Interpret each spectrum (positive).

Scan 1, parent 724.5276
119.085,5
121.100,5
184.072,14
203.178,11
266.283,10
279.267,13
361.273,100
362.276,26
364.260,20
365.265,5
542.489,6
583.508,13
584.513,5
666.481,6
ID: Composition C41H75NO7P+; not identified further. Class: Glycerophospholipids. Observed at 9.4 min.
Peak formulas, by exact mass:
  119.085 = C9H11+
  121.100 = C9H13+
  203.178 = C15H23+
  266.283 = C18H36N+
  279.267 = C19H35O+
  361.273 = C23H37O3+
  542.489 = C36H64NO2+
  583.508 = C39H67O3+
  666.481 = C38H69NO6P+ loss of C3H6O

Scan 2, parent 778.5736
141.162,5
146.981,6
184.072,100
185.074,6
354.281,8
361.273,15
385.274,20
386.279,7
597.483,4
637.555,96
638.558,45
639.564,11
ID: Composition C45H81NO7P+; not identified further. Observed at 9.4 min.
Peak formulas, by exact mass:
  141.162 = C10H21+
  361.273 = C23H37O3+
  385.274 = C25H37O3+
  637.555 = C43H73O3+

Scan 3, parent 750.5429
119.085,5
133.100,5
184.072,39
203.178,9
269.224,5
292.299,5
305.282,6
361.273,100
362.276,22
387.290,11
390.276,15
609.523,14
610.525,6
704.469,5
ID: Composition C43H77NO7P+; not identified further. Observed at 9.5 min.
Peak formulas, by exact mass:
  119.085 = C9H11+
  133.100 = C10H13+
  203.178 = C15H23+
  269.224 = C20H29+
  292.299 = C20H38N+
  305.282 = C21H37O+
  361.273 = C23H37O3+
  609.523 = C41H69O3+

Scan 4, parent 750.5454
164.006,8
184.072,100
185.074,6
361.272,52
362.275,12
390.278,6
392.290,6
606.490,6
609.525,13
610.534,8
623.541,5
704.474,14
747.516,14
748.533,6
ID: Composition C43H77NO7P+; not identified further. Observed at 9.4 min.
Peak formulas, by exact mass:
  361.272 = C23H37O3+
  609.525 = C41H69O3+
  623.541 = C42H71O3+

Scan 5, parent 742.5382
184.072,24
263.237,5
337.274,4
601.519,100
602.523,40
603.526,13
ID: Composition C41H77NO8P+; not identified further. Observed at 9.4 min.
Peak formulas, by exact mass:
  263.237 = C18H31O+
  337.274 = C21H37O3+
  601.519 = C39H69O4+

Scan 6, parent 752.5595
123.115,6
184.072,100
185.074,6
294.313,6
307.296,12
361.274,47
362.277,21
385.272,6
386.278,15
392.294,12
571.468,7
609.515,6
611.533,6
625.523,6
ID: Composition C43H79NO7P+; not identified further. Observed at 8.8 min.
Peak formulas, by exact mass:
  123.115 = C9H15+
  294.313 = C20H40N+
  307.296 = C21H39O+
  361.274 = C23H37O3+
  571.468 = C37H63O4+
  611.533 = C41H71O3+

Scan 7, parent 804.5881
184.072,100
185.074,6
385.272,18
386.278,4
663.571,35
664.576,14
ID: Composition C47H83NO7P+; not identified further. Observed at 8.6 min.
Peak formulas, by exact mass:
  663.571 = C45H75O3+

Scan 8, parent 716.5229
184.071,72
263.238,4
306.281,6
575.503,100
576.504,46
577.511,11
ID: Composition C39H75NO8P+; not identified further. Class: Glycerophospholipids. Observed at 9.3 min.
Peak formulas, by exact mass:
  575.503 = C37H67O4+

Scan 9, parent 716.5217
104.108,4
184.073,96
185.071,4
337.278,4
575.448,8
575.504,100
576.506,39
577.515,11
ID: Composition C39H75NO8P+; not identified further. Class: Glycerophospholipids. Observed at 9.2 min.
Peak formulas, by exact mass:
  104.108 = C5H14NO+
  575.504 = C37H67O4+
  577.515 = C37H69O4+

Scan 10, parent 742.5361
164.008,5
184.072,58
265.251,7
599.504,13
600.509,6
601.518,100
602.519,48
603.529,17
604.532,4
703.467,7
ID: Composition C41H77NO8P+; not identified further. Observed at 9.4 min.
Peak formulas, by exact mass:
  164.008 = C4H7NO4P+
  265.251 = C18H33O+
  599.504 = C39H67O4+
  601.518 = C39H69O4+

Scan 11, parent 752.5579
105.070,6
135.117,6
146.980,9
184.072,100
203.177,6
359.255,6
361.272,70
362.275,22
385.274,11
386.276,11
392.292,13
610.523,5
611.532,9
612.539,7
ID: Composition C43H79NO7P+; not identified further. Observed at 8.9 min.
Peak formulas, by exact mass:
  105.070 = C8H9+
  135.117 = C10H15+
  203.177 = C15H23+
  359.255 = C23H35O3+
  361.272 = C23H37O3+
  386.276 = C21H41NO3P+
  610.523 = C37H73NO3P+
  612.539 = C37H75NO3P+

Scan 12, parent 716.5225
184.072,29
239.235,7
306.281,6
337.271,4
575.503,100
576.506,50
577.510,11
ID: Composition C39H75NO8P+; not identified further. Observed at 9.3 min.
Peak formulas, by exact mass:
  239.235 = C16H31O+
  337.271 = C21H37O3+
  575.503 = C37H67O4+

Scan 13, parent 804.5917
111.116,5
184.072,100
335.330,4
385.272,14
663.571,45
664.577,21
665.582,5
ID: Composition C47H83NO7P+; not identified further. Class: Glycerophospholipids. Observed at 8.8 min.
Peak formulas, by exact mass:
  111.116 = C8H15+
  335.330 = C23H43O+
  663.571 = C45H75O3+

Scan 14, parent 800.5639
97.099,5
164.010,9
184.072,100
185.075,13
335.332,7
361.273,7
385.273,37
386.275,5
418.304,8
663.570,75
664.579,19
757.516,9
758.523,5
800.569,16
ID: Unassigned. Observed at 8.9 min.

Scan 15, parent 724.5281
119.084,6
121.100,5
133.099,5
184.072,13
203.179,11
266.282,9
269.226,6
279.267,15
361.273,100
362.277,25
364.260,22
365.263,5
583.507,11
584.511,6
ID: Composition C41H75NO7P+; not identified further. Class: Glycerophospholipids. Observed at 9.5 min.
Peak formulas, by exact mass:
  119.084 = C9H11+
  121.100 = C9H13+
  133.099 = C10H13+
  203.179 = C15H23+
  266.282 = C18H36N+
  269.226 = C20H29+
  279.267 = C19H35O+
  361.273 = C23H37O3+
  583.507 = C39H67O3+

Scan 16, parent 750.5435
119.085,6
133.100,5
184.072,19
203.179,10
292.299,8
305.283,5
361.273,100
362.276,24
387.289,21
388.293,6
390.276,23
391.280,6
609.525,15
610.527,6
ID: Composition C43H77NO7P+; not identified further. Observed at 9.6 min.
Peak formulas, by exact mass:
  119.085 = C9H11+
  133.100 = C10H13+
  203.179 = C15H23+
  292.299 = C20H38N+
  305.283 = C21H37O+
  361.273 = C23H37O3+
  387.289 = C25H39O3+
  609.525 = C41H69O3+

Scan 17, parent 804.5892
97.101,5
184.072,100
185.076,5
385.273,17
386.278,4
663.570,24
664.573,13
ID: Composition C47H83NO7P+; not identified further. Class: Glycerophospholipids. Observed at 8.7 min.
Peak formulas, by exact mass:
  97.101 = C7H13+
  663.570 = C45H75O3+
  664.573 = C41H79NO3P+

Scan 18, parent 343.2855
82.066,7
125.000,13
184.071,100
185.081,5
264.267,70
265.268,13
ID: Not annotated. Observed at 9.0 min.

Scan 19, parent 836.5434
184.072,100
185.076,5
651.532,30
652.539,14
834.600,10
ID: phosphatidylserine; PS 40:6; C46H78NO10P; [M+H]+. Observed at 9.2 min.

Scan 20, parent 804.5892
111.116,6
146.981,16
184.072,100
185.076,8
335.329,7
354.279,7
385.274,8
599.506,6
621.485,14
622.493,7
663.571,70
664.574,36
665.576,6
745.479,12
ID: Composition C47H83NO7P+; not identified further. Observed at 9.6 min.
Peak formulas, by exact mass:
  111.116 = C8H15+
  335.329 = C23H43O+
  354.279 = C24H36NO+
  385.274 = C25H37O3+
  599.506 = C39H67O4+
  663.571 = C45H75O3+
  664.574 = C41H79NO3P+

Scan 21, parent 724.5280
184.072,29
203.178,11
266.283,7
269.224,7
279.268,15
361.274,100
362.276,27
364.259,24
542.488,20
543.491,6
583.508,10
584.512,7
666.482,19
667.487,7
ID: Composition C41H75NO7P+; not identified further. Observed at 9.3 min.
Peak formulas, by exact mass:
  203.178 = C15H23+
  266.283 = C18H36N+
  269.224 = C20H29+
  279.268 = C19H35O+
  361.274 = C23H37O3+
  542.488 = C36H64NO2+
  583.508 = C39H67O3+
  584.512 = C35H71NO3P+
  666.482 = C38H69NO6P+ loss of C3H6O

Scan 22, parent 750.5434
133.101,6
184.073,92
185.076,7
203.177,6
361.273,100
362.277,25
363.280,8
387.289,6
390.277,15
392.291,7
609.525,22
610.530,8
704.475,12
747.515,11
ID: Composition C43H77NO7P+; not identified further. Class: Glycerophospholipids. Observed at 9.5 min.
Peak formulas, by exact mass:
  133.101 = C10H13+
  203.177 = C15H23+
  361.273 = C23H37O3+
  387.289 = C25H39O3+
  609.525 = C41H69O3+

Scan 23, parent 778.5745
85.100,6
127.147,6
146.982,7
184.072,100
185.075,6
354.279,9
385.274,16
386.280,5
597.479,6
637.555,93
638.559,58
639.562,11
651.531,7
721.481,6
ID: Composition C45H81NO7P+; not identified further. Observed at 8.8 min.
Peak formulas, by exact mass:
  85.100 = C6H13+
  127.147 = C9H19+
  146.982 = C4H4O4P+
  354.279 = C24H36NO+
  637.555 = C43H73O3+
  638.559 = C39H77NO3P+

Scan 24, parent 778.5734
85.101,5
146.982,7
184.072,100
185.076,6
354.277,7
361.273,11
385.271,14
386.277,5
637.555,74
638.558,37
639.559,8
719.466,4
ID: Composition C45H81NO7P+; not identified further. Class: Glycerophospholipids. Observed at 9.3 min.
Peak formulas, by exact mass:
  85.101 = C6H13+
  146.982 = C4H4O4P+
  361.273 = C23H37O3+
  637.555 = C43H73O3+
  638.558 = C39H77NO3P+

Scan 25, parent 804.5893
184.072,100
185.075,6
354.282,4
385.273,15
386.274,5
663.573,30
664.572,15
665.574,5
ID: Composition C47H83NO7P+; not identified further. Observed at 8.7 min.
Peak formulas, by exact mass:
  663.573 = C45H75O3+
  664.572 = C41H79NO3P+

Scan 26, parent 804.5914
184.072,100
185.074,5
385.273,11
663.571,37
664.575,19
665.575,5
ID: Composition C47H83NO7P+; not identified further. Observed at 8.8 min.
Peak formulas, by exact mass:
  385.273 = C25H37O3+
  663.571 = C45H75O3+
  664.575 = C41H79NO3P+

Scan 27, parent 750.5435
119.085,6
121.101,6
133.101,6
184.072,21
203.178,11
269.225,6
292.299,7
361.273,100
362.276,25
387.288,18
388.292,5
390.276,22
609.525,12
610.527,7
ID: Composition C43H77NO7P+; not identified further. Observed at 9.6 min.
Peak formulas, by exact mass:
  119.085 = C9H11+
  121.101 = C9H13+
  133.101 = C10H13+
  203.178 = C15H23+
  269.225 = C20H29+
  292.299 = C20H38N+
  361.273 = C23H37O3+
  387.288 = C25H39O3+
  609.525 = C41H69O3+
  610.527 = C37H73NO3P+

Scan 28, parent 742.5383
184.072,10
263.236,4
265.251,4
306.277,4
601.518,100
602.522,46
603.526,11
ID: Composition C41H77NO8P+; not identified further. Observed at 9.5 min.
Peak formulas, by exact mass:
  263.236 = C18H31O+
  265.251 = C18H33O+
  306.277 = C20H36NO+
  601.518 = C39H69O4+

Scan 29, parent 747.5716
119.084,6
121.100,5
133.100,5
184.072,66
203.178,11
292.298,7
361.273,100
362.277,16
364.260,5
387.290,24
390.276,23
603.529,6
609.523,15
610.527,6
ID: No annotation. Observed at 9.7 min.

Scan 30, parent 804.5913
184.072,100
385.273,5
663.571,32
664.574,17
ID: Composition C47H83NO7P+; not identified further. Observed at 9.0 min.
Peak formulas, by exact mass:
  663.571 = C45H75O3+
  664.574 = C41H79NO3P+

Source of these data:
Source given for the study: food metagenome
Acquired on: maXis
Extract: ethanol-water (19:1)
Method: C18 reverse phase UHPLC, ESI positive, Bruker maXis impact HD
Material: Chicken_NS_as_to_part_and_cooking_method_NS_as_to_skin_eaten
Setting: solid material, frozen
Data set: GFOP - Food - Beverage - Data set 1
Keywords: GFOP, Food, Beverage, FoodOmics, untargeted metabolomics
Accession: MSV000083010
